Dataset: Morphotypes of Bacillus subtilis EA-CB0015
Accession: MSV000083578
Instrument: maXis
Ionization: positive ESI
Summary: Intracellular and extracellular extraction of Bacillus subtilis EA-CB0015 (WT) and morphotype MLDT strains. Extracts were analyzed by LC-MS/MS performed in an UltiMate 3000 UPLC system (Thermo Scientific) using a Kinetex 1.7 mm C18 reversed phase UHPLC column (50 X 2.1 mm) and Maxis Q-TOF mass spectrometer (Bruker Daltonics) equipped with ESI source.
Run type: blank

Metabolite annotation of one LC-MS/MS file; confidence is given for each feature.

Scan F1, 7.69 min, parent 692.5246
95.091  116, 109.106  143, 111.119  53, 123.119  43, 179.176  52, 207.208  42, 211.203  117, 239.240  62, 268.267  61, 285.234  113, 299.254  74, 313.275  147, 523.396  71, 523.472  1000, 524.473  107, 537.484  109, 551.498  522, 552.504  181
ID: Composition C37H75NO8P+; not identified further. Likely class: Glycerophospholipids. Estimated probability 0.96.
Peak formulas, by exact mass: 111.119 C8H15+; 239.240 C16H31O+; 268.267 C17H34NO+; 313.275 C19H37O3+; 523.472 C33H63O4+ (C4H12NO4P lost)

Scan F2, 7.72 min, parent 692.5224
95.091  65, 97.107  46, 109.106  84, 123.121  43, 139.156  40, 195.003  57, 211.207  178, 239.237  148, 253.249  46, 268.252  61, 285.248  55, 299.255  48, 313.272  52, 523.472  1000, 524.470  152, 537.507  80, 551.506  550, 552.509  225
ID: phosphatidylethanolamine; PE 32:0; C37H74NO8P; [M+H]+. Only the total of carbons and double bonds is known.
Peak formulas, by exact mass: 211.207 C14H27O+; 239.237 C16H31O+; 313.272 C19H37O3+; 523.472 C33H63O4+ (C4H12NO4P lost); 524.470 C32H62NO4+ (C5H13O4P lost); 551.506 C35H67O4+ (C2H8NO4P lost)

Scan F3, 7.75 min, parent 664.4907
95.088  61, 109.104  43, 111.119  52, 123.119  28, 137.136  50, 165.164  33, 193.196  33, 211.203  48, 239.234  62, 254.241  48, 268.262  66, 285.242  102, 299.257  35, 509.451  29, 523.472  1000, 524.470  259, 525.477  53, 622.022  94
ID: Fragments are those of a phosphatidylethanolamine. Mass fits PE 30:0, C35H70NO8P, as [M+H]+.
Peak formulas, by exact mass: 268.262 C17H34NO+; 285.242 C17H33O3+; 523.472 C33H63O4+ (C2H8NO4P lost); 524.470 C32H62NO4+ (C3H9O4P lost)

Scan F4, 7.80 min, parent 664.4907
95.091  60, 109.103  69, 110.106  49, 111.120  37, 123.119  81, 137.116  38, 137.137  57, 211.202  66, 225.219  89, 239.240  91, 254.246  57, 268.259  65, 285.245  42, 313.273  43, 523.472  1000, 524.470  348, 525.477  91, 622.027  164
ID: PE 30:0, C35H70NO8P, [M+H]+; phosphatidylethanolamine by its class-specific fragments. Sum composition; the individual chains are not resolved.
Peak formulas, by exact mass: 239.240 C16H31O+; 313.273 C19H37O3+; 523.472 C33H63O4+ (C2H8NO4P lost); 524.470 C32H62NO4+ (C3H9O4P lost)

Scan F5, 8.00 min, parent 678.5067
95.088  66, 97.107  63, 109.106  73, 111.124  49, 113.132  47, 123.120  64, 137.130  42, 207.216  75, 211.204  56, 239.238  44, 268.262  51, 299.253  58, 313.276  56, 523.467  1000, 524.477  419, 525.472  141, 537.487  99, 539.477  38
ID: Composition C36H73NO8P+; not identified further. Likely class: Glycerophospholipids. Estimated probability 0.98.
Peak formulas, by exact mass: 113.132 C8H17+; 239.238 C16H31O+; 268.262 C17H34NO+; 313.276 C19H37O3+; 537.487 C34H65O4+ (C2H8NO4P lost)

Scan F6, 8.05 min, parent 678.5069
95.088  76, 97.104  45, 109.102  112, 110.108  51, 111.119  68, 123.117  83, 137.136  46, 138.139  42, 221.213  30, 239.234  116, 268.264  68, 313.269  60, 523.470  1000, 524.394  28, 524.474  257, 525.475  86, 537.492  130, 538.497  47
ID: Composition C36H73NO8P+; not identified further. Likely class: Glycerophospholipids. Estimated probability 0.98.
Peak formulas, by exact mass: 109.102 C8H13+; 123.117 C9H15+; 268.264 C17H34NO+; 537.492 C34H65O4+ (C2H8NO4P lost)

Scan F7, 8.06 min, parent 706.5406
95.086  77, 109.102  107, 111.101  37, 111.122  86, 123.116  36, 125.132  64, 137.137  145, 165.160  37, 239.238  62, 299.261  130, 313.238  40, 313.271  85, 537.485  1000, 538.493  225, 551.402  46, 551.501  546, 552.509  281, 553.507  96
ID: Composition C38H77NO8P+; not identified further. Likely class: Glycerophospholipids. Estimated probability 0.98.
Peak formulas, by exact mass: 95.086 C7H11+; 109.102 C8H13+; 125.132 C9H17+; 239.238 C16H31O+; 313.238 C18H33O4+

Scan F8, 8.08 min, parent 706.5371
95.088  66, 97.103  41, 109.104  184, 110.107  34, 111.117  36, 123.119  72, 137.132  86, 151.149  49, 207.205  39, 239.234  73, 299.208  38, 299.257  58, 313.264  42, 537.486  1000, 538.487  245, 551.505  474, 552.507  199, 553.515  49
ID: Composition C38H77NO8P+; not identified further. Likely class: Glycerophospholipids. Estimated probability 0.98.
Peak formulas, by exact mass: 137.132 C10H17+; 151.149 C11H19+; 299.257 C18H35O3+; 537.486 C34H65O4+ (C4H12NO4P lost); 551.505 C35H67O4+ (C3H10NO4P lost)

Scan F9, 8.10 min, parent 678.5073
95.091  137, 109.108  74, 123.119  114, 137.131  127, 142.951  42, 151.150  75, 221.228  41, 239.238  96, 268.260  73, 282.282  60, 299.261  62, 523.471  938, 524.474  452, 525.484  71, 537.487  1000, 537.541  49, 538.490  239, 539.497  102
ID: Fragments are those of a phosphatidylethanolamine. Mass fits PE 31:0, C36H72NO8P, as [M+H]+. Only the total of carbons and double bonds is known.
Peak formulas, by exact mass: 137.131 C10H17+; 221.228 C16H29+; 239.238 C16H31O+; 282.282 C18H36NO+; 299.261 C18H35O3+; 523.471 C33H63O4+ (C3H10NO4P lost); 537.487 C34H65O4+ (C2H8NO4P lost)

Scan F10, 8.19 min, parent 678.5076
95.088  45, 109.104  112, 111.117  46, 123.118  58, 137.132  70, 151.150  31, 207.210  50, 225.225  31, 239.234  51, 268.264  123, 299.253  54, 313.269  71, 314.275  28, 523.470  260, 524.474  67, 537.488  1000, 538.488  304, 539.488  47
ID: phosphatidylethanolamine; PE 31:0; C36H72NO8P; [M+H]+. Only the total of carbons and double bonds is known.
Peak formulas, by exact mass: 111.117 C8H15+; 123.118 C9H15+; 137.132 C10H17+; 207.210 C15H27+; 268.264 C17H34NO+; 523.470 C33H63O4+ (C3H10NO4P lost); 537.488 C34H65O4+ (C2H8NO4P lost)

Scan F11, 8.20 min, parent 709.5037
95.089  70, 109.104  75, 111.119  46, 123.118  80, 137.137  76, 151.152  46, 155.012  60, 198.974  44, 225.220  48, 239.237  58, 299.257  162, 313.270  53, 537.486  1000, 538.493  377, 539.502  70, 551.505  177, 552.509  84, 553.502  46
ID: Likely formula C37H73O10P ([M+H]+, ion C37H74O10P+). Estimated probability 0.96.
Peak formulas, by exact mass: 123.118 C9H15+; 239.237 C16H31O+; 299.257 C18H35O3+; 537.486 C34H65O4+ (C3H9O6P lost); 551.505 C35H67O4+ (C2H7O6P lost)

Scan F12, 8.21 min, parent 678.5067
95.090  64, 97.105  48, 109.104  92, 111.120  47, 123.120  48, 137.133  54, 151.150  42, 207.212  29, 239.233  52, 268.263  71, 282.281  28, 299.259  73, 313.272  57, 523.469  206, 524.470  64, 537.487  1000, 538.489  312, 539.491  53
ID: Fragments are those of a phosphatidylethanolamine. Mass fits PE 31:0, C36H72NO8P, as [M+H]+.
Peak formulas, by exact mass: 137.133 C10H17+; 268.263 C17H34NO+; 299.259 C18H35O3+; 313.272 C19H37O3+; 537.487 C34H65O4+ (C2H8NO4P lost)

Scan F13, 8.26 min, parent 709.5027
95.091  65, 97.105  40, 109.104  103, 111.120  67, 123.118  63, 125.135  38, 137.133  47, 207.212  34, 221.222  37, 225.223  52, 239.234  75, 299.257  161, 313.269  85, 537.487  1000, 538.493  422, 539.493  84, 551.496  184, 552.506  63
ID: Likely formula C37H73O10P ([M+H]+, ion C37H74O10P+). Likely class: Glycerophospholipids. Estimated probability 0.97.
Peak formulas, by exact mass: 123.118 C9H15+; 137.133 C10H17+; 225.223 C15H29O+; 299.257 C18H35O3+; 537.487 C34H65O4+ (C3H9O6P lost)

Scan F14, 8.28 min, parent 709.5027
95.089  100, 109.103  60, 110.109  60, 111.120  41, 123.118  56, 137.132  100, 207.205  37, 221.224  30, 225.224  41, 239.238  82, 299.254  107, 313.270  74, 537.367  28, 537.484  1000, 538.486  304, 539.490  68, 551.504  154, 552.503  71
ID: Likely formula C37H73O10P ([M+H]+, ion C37H74O10P+). Likely class: Glycerophospholipids. Estimated probability 0.97.
Peak formulas, by exact mass: 123.118 C9H15+; 137.132 C10H17+; 225.224 C15H29O+; 239.238 C16H31O+; 551.504 C35H67O4+ (C2H7O6P lost)

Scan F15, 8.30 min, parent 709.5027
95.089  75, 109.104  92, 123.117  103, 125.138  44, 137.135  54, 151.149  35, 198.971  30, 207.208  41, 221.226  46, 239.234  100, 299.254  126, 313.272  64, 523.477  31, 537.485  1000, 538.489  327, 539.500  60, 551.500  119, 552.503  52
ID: Likely formula C37H73O10P ([M+H]+, ion C37H74O10P+). Likely class: Glycerophospholipids. Estimated probability 0.97.
Peak formulas, by exact mass: 123.117 C9H15+; 221.226 C16H29+

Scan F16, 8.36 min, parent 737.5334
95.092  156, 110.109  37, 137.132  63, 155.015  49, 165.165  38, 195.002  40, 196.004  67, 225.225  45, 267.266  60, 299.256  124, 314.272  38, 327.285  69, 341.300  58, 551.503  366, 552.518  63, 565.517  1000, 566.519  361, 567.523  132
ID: Likely formula C39H77O10P ([M+H]+, ion C39H78O10P+). Likely class: Glycerophospholipids. Estimated probability 0.95.
Peak formulas, by exact mass: 137.132 C10H17+; 299.256 C18H35O3+; 551.503 C35H67O4+ (C4H11O6P lost)

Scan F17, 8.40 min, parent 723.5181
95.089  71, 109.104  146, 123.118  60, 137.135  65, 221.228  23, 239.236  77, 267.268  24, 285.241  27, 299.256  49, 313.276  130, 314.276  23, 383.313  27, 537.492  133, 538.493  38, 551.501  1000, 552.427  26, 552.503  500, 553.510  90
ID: Ion formula probably C38H76O10P+.
Peak formulas, by exact mass: 123.118 C9H15+; 239.236 C16H31O+; 313.276 C19H37O3+; 537.492 C34H65O4+ (C4H11O6P lost)

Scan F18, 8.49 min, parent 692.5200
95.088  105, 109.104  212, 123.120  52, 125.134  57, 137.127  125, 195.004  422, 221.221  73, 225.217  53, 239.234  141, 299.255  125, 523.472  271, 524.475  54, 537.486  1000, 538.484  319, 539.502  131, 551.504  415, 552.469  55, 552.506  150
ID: Fragments are those of a phosphatidylethanolamine. Mass fits PE 32:0, C37H74NO8P, as [M+H]+.
Peak formulas, by exact mass: 125.134 C9H17+; 523.472 C33H63O4+ (C4H12NO4P lost); 538.484 C33H64NO4+ (C4H11O4P lost); 539.502 C34H67O4+ (C3H8NO4P lost); 551.504 C35H67O4+ (C2H8NO4P lost)

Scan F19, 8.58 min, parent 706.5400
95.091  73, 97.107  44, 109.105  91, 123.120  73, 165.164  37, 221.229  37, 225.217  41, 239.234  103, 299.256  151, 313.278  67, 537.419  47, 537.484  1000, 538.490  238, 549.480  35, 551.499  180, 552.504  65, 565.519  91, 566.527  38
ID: Composition C38H77NO8P+; not identified further. Likely class: Glycerophospholipids. Estimated probability 0.98.
Peak formulas, by exact mass: 299.256 C18H35O3+; 565.519 C36H69O4+ (C2H8NO4P lost)

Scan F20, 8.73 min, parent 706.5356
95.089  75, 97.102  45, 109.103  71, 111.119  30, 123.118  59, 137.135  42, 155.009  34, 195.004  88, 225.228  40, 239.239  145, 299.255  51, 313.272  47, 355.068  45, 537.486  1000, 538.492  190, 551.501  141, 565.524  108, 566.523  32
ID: Composition C38H77NO8P+; not identified further. Likely class: Glycerophospholipids. Estimated probability 0.98.
Peak formulas, by exact mass: 97.102 C7H13+; 109.103 C8H13+; 123.118 C9H15+; 239.239 C16H31O+; 313.272 C19H37O3+; 537.486 C34H65O4+ (C4H12NO4P lost); 565.524 C36H69O4+ (C2H8NO4P lost)

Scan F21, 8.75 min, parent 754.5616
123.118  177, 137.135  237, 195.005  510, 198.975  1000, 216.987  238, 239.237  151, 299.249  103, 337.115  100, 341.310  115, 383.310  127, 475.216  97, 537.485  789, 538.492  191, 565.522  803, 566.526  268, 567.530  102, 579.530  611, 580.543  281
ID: Level 4: C39H81NO10P+.
Peak formulas, by exact mass: 123.118 C9H15+; 195.005 C5H8O6P+; 239.237 C16H31O+; 537.485 C34H65O4+; 565.522 C36H69O4+ (C3H12NO6P lost)

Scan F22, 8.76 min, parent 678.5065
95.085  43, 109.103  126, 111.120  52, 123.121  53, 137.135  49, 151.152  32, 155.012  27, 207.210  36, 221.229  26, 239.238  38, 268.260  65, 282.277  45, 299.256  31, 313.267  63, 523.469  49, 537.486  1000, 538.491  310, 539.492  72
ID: Lipid: PE 31:0 (C36H72NO8P, [M+H]+).
Peak formulas, by exact mass: 95.085 C7H11+; 537.486 C34H65O4+ (C2H8NO4P lost)

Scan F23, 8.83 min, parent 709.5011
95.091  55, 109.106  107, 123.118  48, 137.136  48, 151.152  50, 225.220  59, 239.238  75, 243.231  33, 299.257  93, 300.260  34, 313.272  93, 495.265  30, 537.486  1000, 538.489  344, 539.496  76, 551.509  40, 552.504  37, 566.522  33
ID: Likely formula C37H73O10P ([M+H]+, ion C37H74O10P+). Likely class: Glycerophospholipids. Estimated probability 0.97.
Peak formulas, by exact mass: 123.118 C9H15+; 239.238 C16H31O+; 299.257 C18H35O3+; 313.272 C19H37O3+; 537.486 C34H65O4+ (C3H9O6P lost); 551.509 C35H67O4+ (C2H7O6P lost)

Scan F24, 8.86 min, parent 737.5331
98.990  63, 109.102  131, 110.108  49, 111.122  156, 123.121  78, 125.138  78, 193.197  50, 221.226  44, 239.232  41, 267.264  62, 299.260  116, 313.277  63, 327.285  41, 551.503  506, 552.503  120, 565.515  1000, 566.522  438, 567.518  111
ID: Likely formula C39H77O10P ([M+H]+, ion C39H78O10P+). Likely class: Glycerophospholipids. Estimated probability 0.94.
Peak formulas, by exact mass: 109.102 C8H13+; 193.197 C14H25+; 221.226 C16H29+; 299.260 C18H35O3+; 313.277 C19H37O3+; 551.503 C35H67O4+ (C4H11O6P lost)

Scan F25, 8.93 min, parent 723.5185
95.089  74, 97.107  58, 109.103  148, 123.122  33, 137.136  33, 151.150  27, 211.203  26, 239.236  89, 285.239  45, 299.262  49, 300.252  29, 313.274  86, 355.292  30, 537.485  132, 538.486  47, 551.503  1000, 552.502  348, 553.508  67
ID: Ion formula probably C38H76O10P+.
Peak formulas, by exact mass: 239.236 C16H31O+; 313.274 C19H37O3+; 551.503 C35H67O4+ (C3H9O6P lost)

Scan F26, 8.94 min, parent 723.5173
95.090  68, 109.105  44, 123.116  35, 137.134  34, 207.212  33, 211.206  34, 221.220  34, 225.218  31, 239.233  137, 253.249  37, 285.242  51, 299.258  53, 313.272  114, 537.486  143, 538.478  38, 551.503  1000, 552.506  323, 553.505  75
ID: Ion formula probably C38H76O10P+.
Peak formulas, by exact mass: 285.242 C17H33O3+; 299.258 C18H35O3+; 313.272 C19H37O3+; 551.503 C35H67O4+ (C3H9O6P lost)

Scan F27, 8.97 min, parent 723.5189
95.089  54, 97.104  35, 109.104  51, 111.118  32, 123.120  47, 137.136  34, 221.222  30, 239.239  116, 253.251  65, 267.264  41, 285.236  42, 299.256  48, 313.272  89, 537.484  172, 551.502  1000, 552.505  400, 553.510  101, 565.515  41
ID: Ion formula probably C38H76O10P+.
Peak formulas, by exact mass: 239.239 C16H31O+; 253.251 C17H33O+; 313.272 C19H37O3+; 551.502 C35H67O4+ (C3H9O6P lost)

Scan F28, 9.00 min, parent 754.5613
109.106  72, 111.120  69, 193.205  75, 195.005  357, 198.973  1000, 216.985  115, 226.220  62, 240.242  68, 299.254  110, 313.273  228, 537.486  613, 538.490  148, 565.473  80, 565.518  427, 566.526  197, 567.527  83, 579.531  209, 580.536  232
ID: PG 33:0, C39H77O10P, [M+NH4]+; phosphatidylglycerol (or its isomer BMP) by its class-specific fragments.
Peak formulas, by exact mass: 195.005 C5H8O6P+; 313.273 C19H37O3+; 537.486 C34H65O4+; 565.518 C36H69O4+ (C3H12NO6P lost)

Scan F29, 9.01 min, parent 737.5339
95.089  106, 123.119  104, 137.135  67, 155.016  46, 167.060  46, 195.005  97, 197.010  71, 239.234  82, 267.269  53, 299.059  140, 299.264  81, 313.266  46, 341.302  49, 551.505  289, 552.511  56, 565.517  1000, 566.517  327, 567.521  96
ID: Likely formula C39H77O10P ([M+H]+, ion C39H78O10P+). Likely class: Glycerophospholipids. Estimated probability 0.93.
Peak formulas, by exact mass: 195.005 C5H8O6P+; 197.010 C8H5O6+; 267.269 C18H35O+; 551.505 C35H67O4+ (C4H11O6P lost)
